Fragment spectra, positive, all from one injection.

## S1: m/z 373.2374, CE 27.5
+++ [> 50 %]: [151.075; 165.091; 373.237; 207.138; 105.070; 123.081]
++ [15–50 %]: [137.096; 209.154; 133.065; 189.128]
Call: Composition C23H33O4+; not identified further.
Annotated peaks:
- 105.070 = C8H9+
- 123.081 = C8H11O+
- 133.065 = C9H9O+
- 137.096 = C9H13O+
- 151.075 = C9H11O2+
- 165.091 = C10H13O2+
- 189.128 = C13H17O+
- 207.138 = C13H19O2+
- 209.154 = C13H21O2+
- 373.237 = precursor

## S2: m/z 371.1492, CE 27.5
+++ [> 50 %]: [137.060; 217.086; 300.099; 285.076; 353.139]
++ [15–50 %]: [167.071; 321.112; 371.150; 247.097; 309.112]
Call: Composition C21H23O6+; not identified further.
Annotated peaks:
- 137.060 = C8H9O2+
- 167.071 = C9H11O3+
- 217.086 = C13H13O3+
- 247.097 = C14H15O4+
- 285.076 = C16H13O5+ (C5H10O lost)
- 300.099 = C17H16O5+•
- 309.112 = C19H17O4+ (C2H6O2 lost)
- 321.112 = C20H17O4+ (CH6O2 lost)
- 353.139 = C21H21O5+ (H2O lost)
- 371.150 = precursor

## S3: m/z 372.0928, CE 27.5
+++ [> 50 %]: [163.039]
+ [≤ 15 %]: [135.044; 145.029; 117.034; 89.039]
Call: Composition C15H18NO10+; not identified further.
Annotated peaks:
- 89.039 = C7H5+
- 117.034 = C8H5O+
- 135.044 = C8H7O2+
- 145.029 = C9H5O2+
- 163.039 = C9H7O3+

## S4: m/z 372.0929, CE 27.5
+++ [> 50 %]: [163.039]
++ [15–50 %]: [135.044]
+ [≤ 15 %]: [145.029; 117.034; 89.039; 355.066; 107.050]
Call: Composition C15H18NO10+; not identified further.
Annotated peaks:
- 89.039 = C7H5+
- 117.034 = C8H5O+
- 135.044 = C8H7O2+
- 145.029 = C9H5O2+
- 163.039 = C9H7O3+

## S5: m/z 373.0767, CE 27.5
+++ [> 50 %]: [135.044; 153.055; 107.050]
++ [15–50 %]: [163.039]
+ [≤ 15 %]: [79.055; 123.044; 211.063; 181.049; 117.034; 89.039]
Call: Composition C15H17O11+; not identified further.
Annotated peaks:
- 79.055 = C6H7+
- 89.039 = C7H5+
- 107.050 = C7H7O+
- 117.034 = C8H5O+
- 123.044 = C7H7O2+
- 135.044 = C8H7O2+
- 153.055 = C8H9O3+
- 163.039 = C9H7O3+
- 181.049 = C9H9O4+

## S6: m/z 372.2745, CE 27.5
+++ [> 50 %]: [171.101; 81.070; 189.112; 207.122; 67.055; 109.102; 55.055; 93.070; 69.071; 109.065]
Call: Composition C20H38NO5+; not identified further.
Annotated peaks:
- 55.055 = C4H7+
- 67.055 = C5H7+
- 69.071 = C5H9+
- 81.070 = C6H9+
- 93.070 = C7H9+
- 109.065 = C7H9O+
- 109.102 = C8H13+
- 171.101 = C9H15O3+
- 189.112 = C9H17O4+
- 207.122 = C9H19O5+

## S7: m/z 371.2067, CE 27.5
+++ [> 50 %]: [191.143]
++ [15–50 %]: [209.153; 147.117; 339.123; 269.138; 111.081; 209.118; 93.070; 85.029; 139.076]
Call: C19H31O7+; most likely C19H30O7 as [M+H]+. No structure assigned.
Annotated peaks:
- 85.029 = C4H5O2+
- 93.070 = C7H9+
- 111.081 = C7H11O+
- 139.076 = C8H11O2+
- 147.117 = C11H15+
- 191.143 = C13H19O+
- 209.118 = C12H17O3+
- 209.153 = C13H21O2+
- 269.138 = C14H21O5+

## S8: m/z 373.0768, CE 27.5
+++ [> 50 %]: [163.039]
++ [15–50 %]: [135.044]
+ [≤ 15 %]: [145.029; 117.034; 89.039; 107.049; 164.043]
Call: C15H17O11+; most likely C15H16O11 as [M+H]+. No structure assigned.
Ranked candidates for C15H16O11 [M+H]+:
- 2-O-caffeoylglucaric acid, O=C(C=Cc1ccc(O)c(O)c1)OC(C(=O)O)C(O)C(O)C(O)C(=O)O: 10%
- 2-caffeoylaltraric acid, O=C(O)C(O)C(O)C(O)C(O)(C(=O)O)C(=O)C=Cc1ccc(O)c(O)c1: 4%
- O=C(C=Cc1ccc(O)c(O)c1)OC(=O)C(O)C(O)C(O)C(O)C(=O)O: 4%
- not listed: 82%
Annotated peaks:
- 89.039 = C7H5+
- 117.034 = C8H5O+
- 135.044 = C8H7O2+
- 145.029 = C9H5O2+
- 163.039 = C9H7O3+

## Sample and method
Species named by the depositors: Begonia cucullata
Mass spectrometer: Q Exactive
Study: Reference metabolome of Begonia cucullata, several tissues, redundant spectra removed
